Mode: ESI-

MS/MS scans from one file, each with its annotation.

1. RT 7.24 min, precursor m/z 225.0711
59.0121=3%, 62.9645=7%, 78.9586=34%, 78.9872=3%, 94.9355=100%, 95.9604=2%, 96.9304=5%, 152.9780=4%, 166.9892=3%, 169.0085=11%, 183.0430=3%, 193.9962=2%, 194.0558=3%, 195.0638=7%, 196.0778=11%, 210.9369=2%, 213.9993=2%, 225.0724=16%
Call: C8H18O3PS-; most likely C8H19O3PS as [M-H]-. No structure assigned. Likely class: Organic phosphoric acids and derivatives. Confidence 0.93.
Peak assignments: 78.9586: O3P-; 152.9780: C3H6O3PS-; 169.0085: C4H10O3PS-; 225.0724: precursor
Possible structures for C8H19O3PS [M-H]- (probability): CCCCOP(O)(=S)OCCCC, p=0.44; CC(C)COP(O)(=S)OCC(C)C, p=0.06; something else, p=0.50

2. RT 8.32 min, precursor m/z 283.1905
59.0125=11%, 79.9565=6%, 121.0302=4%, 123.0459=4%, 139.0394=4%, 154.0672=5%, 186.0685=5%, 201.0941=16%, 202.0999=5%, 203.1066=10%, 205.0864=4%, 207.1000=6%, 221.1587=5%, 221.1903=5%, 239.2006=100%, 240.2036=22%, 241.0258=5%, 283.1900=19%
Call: C16H27O4-; most likely C16H28O4 as [M-H]-. No structure assigned. Confidence 0.96.
Peak assignments: 139.0394: C7H7O3-; 203.1066: C13H15O2-; 221.1903: C15H25O-; 239.2006: C15H27O2-; 283.1900: precursor
Possible structures for C16H28O4 [M-H]- (probability): 10-Hexyl-11,12-dioxatricyclo[7.2.1.01,6]dodecane-2,3-diol, CCCCCCC1OC23OC1CCC2CCC(O)C3O, p=0.36; Koninginin C, CCCCCCC1OC23OC1CCC2CC(O)CC3O, p=0.03; something else, p=0.61

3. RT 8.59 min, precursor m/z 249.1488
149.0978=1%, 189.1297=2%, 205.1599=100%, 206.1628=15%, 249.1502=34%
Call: C15H21O3-; most likely C15H22O3 as [M-H]-. No structure assigned. Confidence 0.99.
Peak assignments: 205.1599: C14H21O-; 249.1502: precursor

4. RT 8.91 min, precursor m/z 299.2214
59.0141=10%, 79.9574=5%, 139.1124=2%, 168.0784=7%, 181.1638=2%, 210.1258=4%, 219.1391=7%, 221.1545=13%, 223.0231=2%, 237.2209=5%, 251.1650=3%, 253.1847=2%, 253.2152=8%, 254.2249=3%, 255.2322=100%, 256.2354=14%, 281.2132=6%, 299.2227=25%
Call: Composition C17H31O4-; not identified further. Confidence 0.98.
Peak assignments: 59.0141: C2H3O2-; 219.1391: C14H19O2-; 221.1545: C14H21O2-; 237.2209: C16H29O-; 255.2322: C16H31O2-; 299.2227: precursor

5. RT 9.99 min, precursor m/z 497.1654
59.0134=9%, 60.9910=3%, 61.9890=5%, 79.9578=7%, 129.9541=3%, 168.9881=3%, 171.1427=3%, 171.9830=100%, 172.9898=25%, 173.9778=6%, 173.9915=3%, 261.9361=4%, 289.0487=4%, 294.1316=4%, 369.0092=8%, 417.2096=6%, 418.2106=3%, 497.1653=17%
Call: C24H33O7S2-; most likely C24H34O7S2 as [M-H]-. No structure assigned. Likely class: Benzene and substituted derivatives. Confidence 0.94.
Peak assignments: 59.0134: C2H3O2-; 171.9830: C6H4O4S-•; 369.0092: C15H13O7S2-; 417.2096: C24H33O4S-; 497.1653: precursor
Possible structures for C24H34O7S2 [M-H]- (probability): 3-dodecyl-4-(4-sulfophenoxy)benzenesulfonic acid, CCCCCCCCCCCCc1cc(S(=O)(=O)O)ccc1Oc1ccc(S(=O)(=O)O)cc1, p=0.11; 4-dodecyl-2-(4-sulfophenoxy)benzenesulfonic acid, CCCCCCCCCCCCc1ccc(S(=O)(=O)O)c(Oc2ccc(S(=O)(=O)O)cc2)c1, p=0.10; 2-dodecyl-4-(4-sulfophenoxy)benzenesulfonic acid, CCCCCCCCCCCCc1cc(Oc2ccc(S(=O)(=O)O)cc2)ccc1S(=O)(=O)O, p=0.08; 5-dodecyl-2-(4-sulfophenoxy)benzenesulfonic acid, CCCCCCCCCCCCc1ccc(Oc2ccc(S(=O)(=O)O)cc2)c(S(=O)(=O)O)c1, p=0.05; something else, p=0.66

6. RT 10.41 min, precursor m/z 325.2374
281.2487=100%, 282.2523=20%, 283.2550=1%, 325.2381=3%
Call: Composition C19H33O4-; not identified further. Confidence 0.97.
Peak assignments: 281.2487: C18H33O2-; 325.2381: precursor

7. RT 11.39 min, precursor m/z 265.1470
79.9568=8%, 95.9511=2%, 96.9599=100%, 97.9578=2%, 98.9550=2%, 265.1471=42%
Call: Dodecyl sulfate, CCCCCCCCCCCCOS(=O)(=O)O or a close isomer (C12H26O4S, [M-H]-). Likely class: Organic sulfuric acids and derivatives. Confidence 0.91.
Peak assignments: 96.9599: HO4S-; 265.1471: precursor
Possible structures for C12H26O4S [M-H]- (probability): Dodecyl sulfate, CCCCCCCCCCCCOS(=O)(=O)O, p=0.91; something else, p=0.09

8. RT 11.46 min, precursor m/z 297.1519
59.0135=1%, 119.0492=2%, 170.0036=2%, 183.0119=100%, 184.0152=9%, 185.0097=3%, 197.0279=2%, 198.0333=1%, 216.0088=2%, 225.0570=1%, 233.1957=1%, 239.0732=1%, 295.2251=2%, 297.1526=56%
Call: C16H25O3S-; most likely C16H26O3S as [M-H]-. No structure assigned. Likely class: Benzene and substituted derivatives. Confidence 1.00.
Peak assignments: 183.0119: C8H7O3S-; 297.1526: precursor
Possible structures for C16H26O3S [M-H]- (probability): 4-decan-3-ylbenzenesulfonic acid, CCCCCCCC(CC)c1ccc(S(=O)(=O)O)cc1, p=0.19; 4-decan-2-ylbenzenesulfonic acid, CCCCCCCCC(C)c1ccc(S(=O)(=O)O)cc1, p=0.07; 4-decylbenzenesulfonic acid, CCCCCCCCCCc1ccc(S(=O)(=O)O)cc1, p=0.05; 4-decan-5-ylbenzenesulfonic acid, CCCCCC(CCCC)c1ccc(S(=O)(=O)O)cc1, p=0.04; C10-LAS, CCCCCCC(CCC)c1ccc(S(=O)(=O)O)cc1, p=0.04; something else, p=0.61

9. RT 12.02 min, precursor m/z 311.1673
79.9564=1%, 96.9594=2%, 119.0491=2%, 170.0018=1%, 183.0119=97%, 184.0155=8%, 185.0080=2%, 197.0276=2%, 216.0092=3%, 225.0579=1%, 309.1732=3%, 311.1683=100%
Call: C17H27O3S-; most likely C17H28O3S as [M-H]-. No structure assigned. Likely class: Benzene and substituted derivatives. Confidence 0.99.
Peak assignments: 183.0119: C8H7O3S-; 311.1683: precursor
Possible structures for C17H28O3S [M-H]- (probability): 4-undecan-3-ylbenzenesulfonic acid, CCCCCCCCC(CC)c1ccc(S(=O)(=O)O)cc1, p=0.13; 4-undecan-6-ylbenzenesulfonic acid, CCCCCC(CCCCC)c1ccc(S(=O)(=O)O)cc1, p=0.11; C11-LAS, CCCCCCC(CCCC)c1ccc(S(=O)(=O)O)cc1, p=0.07; 4-undecan-2-ylbenzenesulfonic acid, CCCCCCCCCC(C)c1ccc(S(=O)(=O)O)cc1, p=0.07; something else, p=0.62

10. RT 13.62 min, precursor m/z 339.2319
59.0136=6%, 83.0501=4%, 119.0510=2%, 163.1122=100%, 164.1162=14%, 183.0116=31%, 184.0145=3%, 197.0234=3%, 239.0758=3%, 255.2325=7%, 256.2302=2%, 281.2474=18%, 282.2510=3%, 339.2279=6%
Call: C23H31O2-; most likely C23H32O2 as [M-H]-. No structure assigned. Likely class: Benzene and substituted derivatives. Confidence 0.94.
Peak assignments: 59.0136: C2H3O2-; 163.1122: C11H15O-; 339.2279: precursor
Possible structures for C23H32O2 [M-H]- (probability): 2,2`-Methylenebis(6-tert-butyl-p-cresol), Cc1cc(Cc2cc(C)cc(C(C)(C)C)c2O)c(O)c(C(C)(C)C)c1, p=0.30; Cc1ccc(C(C)(C)C)c(Cc2c(C(C)(C)C)ccc(C)c2O)c1O, p=0.05; Cc1cc(O)c(Cc2c(O)cc(C)cc2C(C)(C)C)c(C(C)(C)C)c1, p=0.04; Cc1cc(O)c(C(C)(C)C)cc1Cc1cc(C(C)(C)C)c(O)cc1C, p=0.04; Cc1cc(O)c(Cc2cc(C(C)(C)C)c(C)cc2O)cc1C(C)(C)C, p=0.04; something else, p=0.53

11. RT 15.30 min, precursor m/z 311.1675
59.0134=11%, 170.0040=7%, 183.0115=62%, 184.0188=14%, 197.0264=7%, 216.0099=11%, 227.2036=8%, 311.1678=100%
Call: C17H27O3S-; most likely C17H28O3S as [M-H]-. No structure assigned. Likely class: Benzene and substituted derivatives. Confidence 0.96.
Peak assignments: 59.0134: C2H3O2-; 170.0040: C7H6O3S-•; 183.0115: C8H7O3S-; 184.0188: C8H8O3S-•; 197.0264: C9H9O3S-; 311.1678: precursor
Possible structures for C17H28O3S [M-H]- (probability): 4-undecan-3-ylbenzenesulfonic acid, CCCCCCCCC(CC)c1ccc(S(=O)(=O)O)cc1, p=0.13; 4-undecan-6-ylbenzenesulfonic acid, CCCCCC(CCCCC)c1ccc(S(=O)(=O)O)cc1, p=0.11; C11-LAS, CCCCCCC(CCCC)c1ccc(S(=O)(=O)O)cc1, p=0.07; 4-undecan-2-ylbenzenesulfonic acid, CCCCCCCCCC(C)c1ccc(S(=O)(=O)O)cc1, p=0.07; something else, p=0.62
